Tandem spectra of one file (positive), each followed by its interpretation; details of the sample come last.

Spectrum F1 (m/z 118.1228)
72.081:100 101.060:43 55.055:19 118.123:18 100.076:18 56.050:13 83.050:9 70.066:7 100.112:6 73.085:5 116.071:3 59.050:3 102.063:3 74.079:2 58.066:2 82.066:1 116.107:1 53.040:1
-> Likely formula C6H15NO ([M+H]+, ion C6H16NO+). Class: Organonitrogen compounds. Estimated probability 0.96. Retention 976 s. Energy setting: 30.
Peaks: 55.055 C4H7+ (C2H9NO lost); 56.050 C3H6N+ (C3H10O lost); 70.066 C4H8N+ (C2H8O lost); 72.081 C4H10N+ (C2H6O lost); 100.112 C6H14N+ (H2O lost); 118.123 C6H16NO+ precursor
Possible structures for C6H15NO [M+H]+ (probability): N,N-Diethylethanolamine, CCN(CC)CCO, p=30%; none of these, p=70%

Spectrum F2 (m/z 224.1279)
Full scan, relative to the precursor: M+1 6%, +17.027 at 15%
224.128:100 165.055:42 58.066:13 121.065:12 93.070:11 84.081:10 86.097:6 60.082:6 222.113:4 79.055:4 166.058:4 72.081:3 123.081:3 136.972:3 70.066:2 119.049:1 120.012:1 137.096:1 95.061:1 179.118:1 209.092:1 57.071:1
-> The ion is C12H18NO3+. Estimated probability 0.99. Retention 977 s. Energy setting: 30.
Peaks: 58.066 C3H8N+; 60.082 C3H10N+; 70.066 C4H8N+; 72.081 C4H10N+; 79.055 C6H7+; 84.081 C5H10N+; 86.097 C5H12N+; 93.070 C7H9+; 121.065 C8H9O+; 123.081 C8H11O+; 165.055 C9H9O3+ (C3H9N lost)

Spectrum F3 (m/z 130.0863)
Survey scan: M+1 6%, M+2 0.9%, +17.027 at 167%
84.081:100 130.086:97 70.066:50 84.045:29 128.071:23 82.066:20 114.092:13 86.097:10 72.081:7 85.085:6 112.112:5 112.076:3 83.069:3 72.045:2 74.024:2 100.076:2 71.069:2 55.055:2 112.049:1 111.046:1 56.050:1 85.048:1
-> The ion is C6H12NO2+. Estimated probability 1.00. Retention 978 s. Energy setting: 30.
Peaks: 70.066 C4H8N+ (C2H4O2 lost); 72.081 C4H10N+ (C2H2O2 lost); 82.066 C5H8N+ (CH4O2 lost); 84.045 C4H6NO+ (C2H6O lost); 84.081 C5H10N+ (CH2O2 lost); 86.097 C5H12N+ (CO2 lost); 130.086 C6H12NO2+ precursor

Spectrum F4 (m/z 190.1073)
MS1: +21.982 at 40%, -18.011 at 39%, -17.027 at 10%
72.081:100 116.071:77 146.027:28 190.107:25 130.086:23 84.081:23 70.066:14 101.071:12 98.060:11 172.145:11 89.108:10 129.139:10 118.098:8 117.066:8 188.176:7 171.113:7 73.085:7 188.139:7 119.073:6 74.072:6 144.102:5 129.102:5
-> The ion is C8H16NO4+. Estimated probability 1.00. Retention 980 s. Energy setting: 30.
Peaks: 70.066 C4H8N+; 72.081 C4H10N+; 84.081 C5H10N+; 98.060 C5H8NO+ (C3H8O3 lost); 116.071 C5H10NO2+ (C3H6O2 lost); 130.086 C6H12NO2+ (C2H4O2 lost); 144.102 C7H14NO2+ (CH2O2 lost); 190.107 C8H16NO4+ precursor

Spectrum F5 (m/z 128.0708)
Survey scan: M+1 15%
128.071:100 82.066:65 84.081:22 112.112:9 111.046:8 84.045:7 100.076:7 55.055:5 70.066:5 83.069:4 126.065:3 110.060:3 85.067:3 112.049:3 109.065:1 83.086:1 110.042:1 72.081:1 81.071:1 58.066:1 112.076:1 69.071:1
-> The ion is C6H10NO2+. Estimated probability 0.97. Retention 980 s. Energy setting: 30.
Peaks: 55.055 C4H7+ (C2H3NO2 lost); 70.066 C4H8N+ (C2H2O2 lost); 82.066 C5H8N+ (CH2O2 lost); 84.045 C4H6NO+ (C2H4O lost); 84.081 C5H10N+ (CO2 lost); 100.076 C5H10NO+ (CO lost); 110.060 C6H8NO+ (H2O lost)

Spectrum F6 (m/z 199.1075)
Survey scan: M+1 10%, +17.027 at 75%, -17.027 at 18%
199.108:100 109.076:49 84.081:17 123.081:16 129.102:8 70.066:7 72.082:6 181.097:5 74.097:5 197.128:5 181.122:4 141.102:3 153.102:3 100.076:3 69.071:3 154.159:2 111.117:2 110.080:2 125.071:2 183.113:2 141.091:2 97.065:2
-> The ion is C9H15N2O3+. Estimated probability 0.99. Retention 982 s. Energy setting: 30.
Peaks: 69.071 C5H9+; 70.066 C4H8N+; 72.082 C4H10N+; 74.097 C4H12N+; 84.081 C5H10N+; 97.065 C6H9O+; 100.076 C5H10NO+ (C4H5NO2 lost); 109.076 C6H9N2+ (C3H6O3 lost); 111.117 C8H15+ (CN2O3 lost); 123.081 C8H11O+ (CH4N2O2 lost); 125.071 C6H9N2O+ (C3H6O2 lost); 129.102 C6H13N2O+ (C3H2O2 lost); 141.091 C8H13O2+ (CH2N2O lost); 141.102 C7H13N2O+ (C2H2O2 lost); 153.102 C8H13N2O+ (CH2O2 lost); 181.097 C9H13N2O2+ (H2O lost); 199.108 C9H15N2O3+ precursor

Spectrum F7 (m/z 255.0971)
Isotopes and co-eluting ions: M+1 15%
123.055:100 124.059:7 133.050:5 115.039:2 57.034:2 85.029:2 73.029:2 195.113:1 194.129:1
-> [M]+ of Nicotinamide riboside (C11H15N2O5); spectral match. NC(=O)c1ccc[n+](C2OC(CO)C(O)C2O)c1. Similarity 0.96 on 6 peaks. Retention 983 s. Energy setting: 30.
Peaks: 57.034 C3H5O+; 73.029 C3H5O2+; 85.029 C4H5O2+; 115.039 C5H7O3+; 123.055 C6H7N2O+; 133.050 C5H9O4+ (*C1OC(CO)C(O)C1O)

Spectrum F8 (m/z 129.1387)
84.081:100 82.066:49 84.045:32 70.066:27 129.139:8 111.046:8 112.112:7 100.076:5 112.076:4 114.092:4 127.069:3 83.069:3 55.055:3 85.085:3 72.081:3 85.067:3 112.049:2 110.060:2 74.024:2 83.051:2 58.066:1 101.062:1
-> The ion is C7H17N2+. May be an in-source fragment. Estimated probability 1.00. Retention 983 s. Energy setting: 30.
Peaks: 70.066 C4H8N+ (C3H9N lost); 84.081 C5H10N+ (C2H7N lost); 112.112 C7H14N+ (NH3 lost); 129.139 C7H17N2+ precursor

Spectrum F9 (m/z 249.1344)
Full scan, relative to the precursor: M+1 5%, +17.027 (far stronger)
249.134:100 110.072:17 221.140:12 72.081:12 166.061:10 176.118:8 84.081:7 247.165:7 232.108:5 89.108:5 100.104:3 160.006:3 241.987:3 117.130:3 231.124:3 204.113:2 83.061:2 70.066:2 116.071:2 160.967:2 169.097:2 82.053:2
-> Likely formula C12H16N4O2 ([M+H]+, ion C12H17N4O2+). Estimated probability 0.96. Retention 986 s. Energy setting: 30.
Peaks: 70.066 C4H8N+; 72.081 C4H10N+; 83.061 C4H7N2+; 84.081 C5H10N+; 89.108 C4H13N2+; 110.072 C5H8N3+; 116.071 C5H10NO2+; 166.061 C7H8N3O2+ (C5H9N lost); 169.097 C8H13N2O2+ (C4H4N2 lost); 176.118 C10H14N3+ (C2H3NO2 lost); 204.113 C11H14N3O+ (CH3NO lost); 231.124 C12H15N4O+ (H2O lost); 232.108 C12H14N3O2+ (NH3 lost); 249.134 C12H17N4O2+ precursor
Possible structures for C12H16N4O2 [M+H]+ (probability): Histidylproline diketopiperazine, O=C1NC(Cc2cnc[nH]2)C(=O)N2CCCCC12, p=47%; none of these, p=53%

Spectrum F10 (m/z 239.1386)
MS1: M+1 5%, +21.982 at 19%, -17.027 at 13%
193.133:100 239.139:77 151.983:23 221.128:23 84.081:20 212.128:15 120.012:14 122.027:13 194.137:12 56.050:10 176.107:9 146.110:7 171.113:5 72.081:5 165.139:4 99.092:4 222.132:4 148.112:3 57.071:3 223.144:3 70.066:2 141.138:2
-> The ion is C12H19N2O3+. Estimated probability 0.98. Retention 987 s. Energy setting: 30.
Peaks: 56.050 C3H6N+; 72.081 C4H10N+; 84.081 C5H10N+; 171.113 C8H15N2O2+ (C4H4O lost); 176.107 C11H14NO+ (CH5NO2 lost); 193.133 C11H17N2O+ (CH2O2 lost); 212.128 C11H18NO3+ (HCN lost); 221.128 C12H17N2O2+ (H2O lost); 239.139 C12H19N2O3+ precursor

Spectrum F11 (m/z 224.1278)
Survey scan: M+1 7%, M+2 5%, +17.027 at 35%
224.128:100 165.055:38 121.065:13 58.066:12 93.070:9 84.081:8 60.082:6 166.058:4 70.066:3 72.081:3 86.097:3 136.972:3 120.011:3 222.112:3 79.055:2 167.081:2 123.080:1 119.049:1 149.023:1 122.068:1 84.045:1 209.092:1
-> The ion is C12H18NO3+. Estimated probability 0.99. Retention 988 s. Energy setting: 30.
Peaks: 58.066 C3H8N+; 60.082 C3H10N+; 70.066 C4H8N+; 72.081 C4H10N+; 79.055 C6H7+; 84.081 C5H10N+; 86.097 C5H12N+; 93.070 C7H9+; 121.065 C8H9O+; 165.055 C9H9O3+ (C3H9N lost); 224.128 C12H18NO3+ precursor

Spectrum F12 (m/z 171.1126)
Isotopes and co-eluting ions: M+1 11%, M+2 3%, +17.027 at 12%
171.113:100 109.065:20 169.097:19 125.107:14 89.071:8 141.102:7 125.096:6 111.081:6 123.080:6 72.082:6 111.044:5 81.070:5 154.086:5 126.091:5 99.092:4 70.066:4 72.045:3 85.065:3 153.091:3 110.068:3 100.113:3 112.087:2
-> The ion is C8H15N2O2+. Estimated probability 0.99. Retention 989 s. Energy setting: 30.
Peaks: 70.066 C4H8N+; 72.045 C3H6NO+ (C5H9NO lost); 72.082 C4H10N+ (C4H5NO2 lost); 81.070 C6H9+ (C2H6N2O2 lost); 85.065 C5H9O+ (C3H6N2O lost); 89.071 C3H9N2O+ (C5H6O lost); 99.092 C5H11N2+ (C3H4O2 lost); 100.113 C6H14N+ (C2HNO2 lost); 109.065 C7H9O+ (CH6N2O lost); 111.044 C6H7O2+ (C2H8N2 lost); 111.081 C7H11O+ (CH4N2O lost); 125.107 C7H13N2+ (CH2O2 lost); 126.091 C7H12NO+ (CH3NO lost); 141.102 C7H13N2O+ (CH2O lost); 154.086 C8H12NO2+ (NH3 lost); 171.113 C8H15N2O2+ precursor

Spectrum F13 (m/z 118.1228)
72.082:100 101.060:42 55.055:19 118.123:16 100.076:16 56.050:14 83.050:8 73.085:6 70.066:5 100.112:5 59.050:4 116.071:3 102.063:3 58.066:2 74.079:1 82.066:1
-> Likely formula C6H15NO ([M+H]+, ion C6H16NO+). Class: Organonitrogen compounds. Estimated probability 0.96. Retention 989 s. Energy setting: 30.
Peaks: 55.055 C4H7+ (C2H9NO lost); 56.050 C3H6N+ (C3H10O lost); 70.066 C4H8N+ (C2H8O lost); 72.082 C4H10N+ (C2H6O lost); 100.112 C6H14N+ (H2O lost); 118.123 C6H16NO+ precursor
Possible structures for C6H15NO [M+H]+ (probability): N,N-Diethylethanolamine, CCN(CC)CCO, p=30%; none of these, p=70%

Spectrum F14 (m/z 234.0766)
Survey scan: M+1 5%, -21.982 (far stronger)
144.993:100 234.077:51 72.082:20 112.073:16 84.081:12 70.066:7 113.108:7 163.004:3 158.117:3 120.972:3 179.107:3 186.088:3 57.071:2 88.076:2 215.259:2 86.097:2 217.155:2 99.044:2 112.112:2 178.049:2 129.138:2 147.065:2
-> Likely formula C7H17NO4S ([M+Na]+, ion C7H17NNaO4S+). Estimated probability 0.95. Retention 990 s. Energy setting: 30.
Peaks: 70.066 C4H8N+; 72.082 C4H10N+; 84.081 C5H10N+; 112.073 C4H11NNaO+; 144.993 C3H6NaO3S+ (C4H11NO lost); 234.077 C7H17NNaO4S+ precursor
Possible structures for C7H17NO4S [M+Na]+ (probability): C[N+](C)(CCO)CCCS(=O)(=O)[O-], p=40%; CCN(CCO)CCCS(=O)(=O)O (in silico), p=4%; none of these, p=56%

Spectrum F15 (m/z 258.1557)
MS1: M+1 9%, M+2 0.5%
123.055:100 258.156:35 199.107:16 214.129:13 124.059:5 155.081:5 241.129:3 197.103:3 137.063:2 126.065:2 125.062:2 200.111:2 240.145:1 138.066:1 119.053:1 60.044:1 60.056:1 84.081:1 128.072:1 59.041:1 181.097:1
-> Ion formula probably C10H20N5O3+. Estimated probability 0.66. Retention 991 s. Energy setting: 30.
Peaks: 123.055 C6H7N2O+; 155.081 C7H11N2O2+; 199.107 C9H15N2O3+ (CH5N3 lost); 214.129 C8H16N5O2+ (C2H4O lost); 258.156 C10H20N5O3+ precursor

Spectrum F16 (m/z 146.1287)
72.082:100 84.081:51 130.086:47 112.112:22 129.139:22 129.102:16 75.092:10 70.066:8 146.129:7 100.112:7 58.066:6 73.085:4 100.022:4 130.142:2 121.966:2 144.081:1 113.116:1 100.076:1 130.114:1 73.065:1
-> The ion is C6H16N3O+. Estimated probability 0.99. Retention 993 s. Energy setting: 30.
Peaks: 58.066 C3H8N+ (C3H8N2O lost); 70.066 C4H8N+ (C2H8N2O lost); 72.082 C4H10N+ (C2H6N2O lost); 75.092 C3H11N2+ (C3H5NO lost); 84.081 C5H10N+ (CH6N2O lost); 129.102 C6H13N2O+ (NH3 lost); 146.129 C6H16N3O+ precursor
Possible structures for C6H15N3O [M+H]+ (probability): 2-amino-N-(4-aminobutyl)acetamide, NCCCCNC(=O)CN, p=34%; 2-(4-aminobutylamino)acetamide, NCCCCNCC(N)=O, p=19%; none of these, p=47%

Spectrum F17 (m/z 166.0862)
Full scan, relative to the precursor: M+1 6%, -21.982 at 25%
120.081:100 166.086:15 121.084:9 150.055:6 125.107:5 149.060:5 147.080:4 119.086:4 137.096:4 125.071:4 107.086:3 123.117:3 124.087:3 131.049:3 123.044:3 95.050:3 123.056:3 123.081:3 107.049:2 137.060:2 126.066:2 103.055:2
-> C9H11NO2, seen as [M+H]+; assigned to Phenylalanine, NC(Cc1ccccc1)C(=O)O. Class: Carboxylic acids and derivatives. Estimated probability 0.90. Retention 994 s. Energy setting: 30.
Peaks: 120.081 C8H10N+ phenylalanine immonium; 149.060 C9H9O2+ (NH3 lost); 150.055 C8H8NO2+ (CH4 lost); 166.086 C9H12NO2+ precursor
Possible structures for C9H11NO2 [M+H]+ (probability): Phenylalanine, NC(Cc1ccccc1)C(=O)O, p=90%; none of these, p=10%

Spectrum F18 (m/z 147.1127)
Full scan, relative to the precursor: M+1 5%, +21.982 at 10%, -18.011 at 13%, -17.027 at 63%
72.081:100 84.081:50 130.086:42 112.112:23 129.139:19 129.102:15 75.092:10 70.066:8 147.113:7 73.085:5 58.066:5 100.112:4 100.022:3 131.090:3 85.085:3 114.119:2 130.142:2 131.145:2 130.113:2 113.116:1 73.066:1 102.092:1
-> The ion is C6H15N2O2+. Estimated probability 1.00. Retention 994 s. Energy setting: 30.
Peaks: 58.066 C3H8N+ (C3H7NO2 lost); 70.066 C4H8N+ (C2H7NO2 lost); 72.081 C4H10N+ (C2H5NO2 lost); 75.092 C3H11N2+ (C3H4O2 lost); 84.081 C5H10N+ (CH5NO2 lost); 129.102 C6H13N2O+ (H2O lost); 130.086 C6H12NO2+ (NH3 lost); 147.113 C6H15N2O2+ precursor

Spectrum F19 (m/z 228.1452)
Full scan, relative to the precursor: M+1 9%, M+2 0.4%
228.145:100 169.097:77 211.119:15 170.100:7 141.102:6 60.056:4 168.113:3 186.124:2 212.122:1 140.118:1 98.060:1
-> Likely formula C9H17N5O2 ([M+H]+, ion C9H18N5O2+). Class: Carboxylic acids and derivatives. Estimated probability 0.99. Retention 995 s. Energy setting: 30.
Peaks: 141.102 C7H13N2O+ (C2H5N3O lost); 168.113 C8H14N3O+ (CH4N2O lost); 169.097 C8H13N2O2+ (CH5N3 lost); 211.119 C9H15N4O2+ (NH3 lost); 228.145 C9H18N5O2+ precursor
Possible structures for C9H17N5O2 [M+H]+ (probability): CC1NC(=O)C(CCCNC(=N)N)NC1=O (in silico), p=15%; CCN1C(=O)NC(=O)C1CCCN=C(N)N, p=3%; none of these, p=82%

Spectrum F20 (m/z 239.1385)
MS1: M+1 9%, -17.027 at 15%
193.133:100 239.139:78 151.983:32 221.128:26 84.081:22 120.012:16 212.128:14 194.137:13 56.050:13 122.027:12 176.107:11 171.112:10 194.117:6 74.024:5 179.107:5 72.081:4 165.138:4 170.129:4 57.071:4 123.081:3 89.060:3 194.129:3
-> The ion is C12H19N2O3+. Estimated probability 0.98. Retention 998 s. Energy setting: 30.
Peaks: 56.050 C3H6N+; 72.081 C4H10N+; 74.024 C2H4NO2+; 84.081 C5H10N+; 165.138 C10H17N2+ (C2H2O3 lost); 171.112 C8H15N2O2+ (C4H4O lost); 176.107 C11H14NO+ (CH5NO2 lost); 179.107 C11H15O2+ (CH4N2O lost); 193.133 C11H17N2O+ (CH2O2 lost); 194.117 C11H16NO2+ (CH3NO lost); 212.128 C11H18NO3+ (HCN lost); 221.128 C12H17N2O2+ (H2O lost); 239.139 C12H19N2O3+ precursor

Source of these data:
Species: Mus musculus gut microbiota
Acquired on: Thermo Q Exactive Orbitrap
This injection: material: culture medium of fecal microbiota; dose: 4 g/L; treatment: 13C-inulin; time: 24 h; method: HILIC positive mode; matrix: Media
Project: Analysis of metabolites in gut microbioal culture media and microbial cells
